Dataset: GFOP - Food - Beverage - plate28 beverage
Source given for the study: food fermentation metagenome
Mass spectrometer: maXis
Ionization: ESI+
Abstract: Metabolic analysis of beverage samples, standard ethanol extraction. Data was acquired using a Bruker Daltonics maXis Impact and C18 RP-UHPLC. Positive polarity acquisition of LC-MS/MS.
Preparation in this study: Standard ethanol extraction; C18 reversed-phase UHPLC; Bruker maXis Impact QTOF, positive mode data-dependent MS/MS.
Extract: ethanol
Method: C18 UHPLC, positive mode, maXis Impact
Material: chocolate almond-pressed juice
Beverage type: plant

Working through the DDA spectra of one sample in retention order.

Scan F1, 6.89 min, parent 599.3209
mass=98.9844, height=3; mass=155.0105, height=12 "C3H8O5P+"
mass=173.0214, height=3; mass=261.0374, height=3
mass=265.2530, height=5 "C18H33O+"; mass=335.0747, height=3
mass=339.2902, height=100 "C21H39O3+"; mass=340.2936, height=24
mass=341.2957, height=3
Ion C27H52O12P+, likely [M+H]+ of C27H51O12P; structure open.

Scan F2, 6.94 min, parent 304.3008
mass=91.0550, height=90 "C7H7+"; mass=92.0587, height=6
mass=212.2379, height=100 "C14H30N+"; mass=213.2417, height=14
mass=304.3014, height=71 "C21H38N+ (precursor)"
Benzododecinium, CCCCCCCCCCCC[N+](C)(C)Cc1ccccc1 or a close isomer (C21H38N, [M]+).
Structure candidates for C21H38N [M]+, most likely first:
  0.97 Benzododecinium, CCCCCCCCCCCC[N+](C)(C)Cc1ccccc1
  0.03 not listed

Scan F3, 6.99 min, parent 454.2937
mass=109.1028, height=3; mass=155.0106, height=4
mass=282.2795, height=15 "C18H36NO+"; mass=283.2833, height=4
mass=313.2746, height=100 "C19H37O3+"; mass=314.2776, height=19
lysophosphatidylethanolamine; LPE 16:0; C21H44NO7P; [M+H]+.

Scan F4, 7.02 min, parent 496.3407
mass=86.0973, height=4; mass=104.1075, height=20 "C5H14NO+"
mass=125.0000, height=7 "C2H6O4P+"; mass=184.0738, height=100 "C5H15NO4P+"
mass=185.0771, height=7; mass=313.2745, height=5 "C19H37O3+"
mass=478.3301, height=5 "C24H49NO6P+"; mass=496.3403, height=21 "C24H51NO7P+ (precursor)"
[M+H]+ of LPC 16:0, C24H50NO7P (rule-based lipid annotation).

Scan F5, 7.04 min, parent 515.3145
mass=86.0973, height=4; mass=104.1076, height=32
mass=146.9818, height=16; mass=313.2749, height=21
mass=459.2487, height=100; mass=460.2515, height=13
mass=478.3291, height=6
Unassigned.

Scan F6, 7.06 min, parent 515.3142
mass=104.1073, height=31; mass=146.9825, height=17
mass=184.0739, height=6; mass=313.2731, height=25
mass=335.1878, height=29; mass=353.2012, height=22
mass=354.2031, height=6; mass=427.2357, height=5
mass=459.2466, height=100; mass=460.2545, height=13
Not annotated.

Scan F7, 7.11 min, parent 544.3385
mass=121.1022, height=5 "C9H13+"; mass=146.9817, height=100 "C2H5NaO4P+"
mass=147.9861, height=6; mass=164.9916, height=5
mass=339.2899, height=83 "C21H39O3+"; mass=340.2933, height=19
mass=361.2740, height=5; mass=485.2646, height=64 "C23H43NaO7P+"
mass=486.2682, height=18; mass=544.3362, height=28 "C26H52NNaO7P+ (precursor)"
Ion C26H52NNaO7P+, likely [M+Na]+ of C26H52NO7P; structure open.

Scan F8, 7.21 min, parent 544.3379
mass=86.0978, height=5; mass=104.1077, height=27 "C5H14NO+"
mass=146.9821, height=17 "C2H5NaO4P+"; mass=339.2900, height=17 "C21H39O3+"
mass=340.2940, height=4; mass=485.2646, height=100 "C23H43NaO7P+"
mass=486.2681, height=25; mass=487.2714, height=4
mass=504.3452, height=3; mass=544.3375, height=15 "C26H52NNaO7P+ (precursor)"
Ion C26H52NNaO7P+, likely [M+Na]+ of C26H52NO7P; structure open.

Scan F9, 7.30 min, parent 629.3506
mass=185.0420, height=14 "C6H10NaO5+"; mass=203.0545, height=17
mass=333.1763, height=5; mass=351.1851, height=9
mass=369.1946, height=6; mass=449.2870, height=14 "C24H42NaO6+"
mass=467.2989, height=83 "C24H44NaO7+"; mass=468.3007, height=26
mass=469.3096, height=5; mass=629.3531, height=100 "C30H54NaO12+ (precursor)"
Ion C30H54NaO12+, likely [M+Na]+ of C30H54O12; structure open.
Structure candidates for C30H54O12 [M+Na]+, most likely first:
  0.08 CCCCCCCCC=CCCCCCCCC(=O)OCC1OC(CO)(OC2OC(CO)C(O)C(O)C2O)C(O)C1O
  0.07 CCCCCCCCC=CCCCCCCCC(=O)OC1C(O)C(CO)OC1(CO)OC1OC(CO)C(O)C(O)C1O
  0.06 CCCCCCCCC=CCCCCCCCC(=O)OCC1OC(OC2OC(CO)C(O)C(O)C2O)C(O)C(O)C1O
  0.03 CCCCCCCCC=CCCCCCCCC(=O)OCC1(OC2OC(CO)C(O)C(O)C2O)OC(CO)C(O)C1O
  0.76 not listed

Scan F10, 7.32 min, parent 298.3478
mass=156.1751, height=1 "C10H22N+"; mass=158.1910, height=12 "C10H24N+"
mass=159.1941, height=1; mass=184.2063, height=1 "C12H26N+"
mass=186.2224, height=14 "C12H28N+"; mass=187.2256, height=1
mass=298.3478, height=100 "C20H44N+ (precursor)"
Composition C20H44N+; not identified further. Class: Organonitrogen compounds.

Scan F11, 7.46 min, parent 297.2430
mass=95.0856, height=23 "C7H11+"; mass=99.0808, height=33 "C6H11O+"
mass=105.0713, height=20; mass=107.0850, height=20 "C8H11+"
mass=119.0859, height=29 "C9H11+"; mass=135.1168, height=27 "C10H15+"
mass=147.1180, height=100 "C11H15+"; mass=158.1898, height=47
mass=163.1497, height=19; mass=186.2243, height=41
Composition C18H33O3+; not identified further.

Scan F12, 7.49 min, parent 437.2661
mass=83.0853, height=6 "C6H11+"; mass=95.0853, height=6 "C7H11+"
mass=98.9856, height=11; mass=109.1016, height=8 "C8H13+"
mass=135.1157, height=11; mass=155.0104, height=13 "C3H8O5P+"
mass=247.2457, height=6; mass=339.2900, height=100 "C21H39O3+"
mass=340.2926, height=20; mass=353.2029, height=7
Ion C21H42O7P+, likely [M+H]+ of C21H41O7P; structure open.
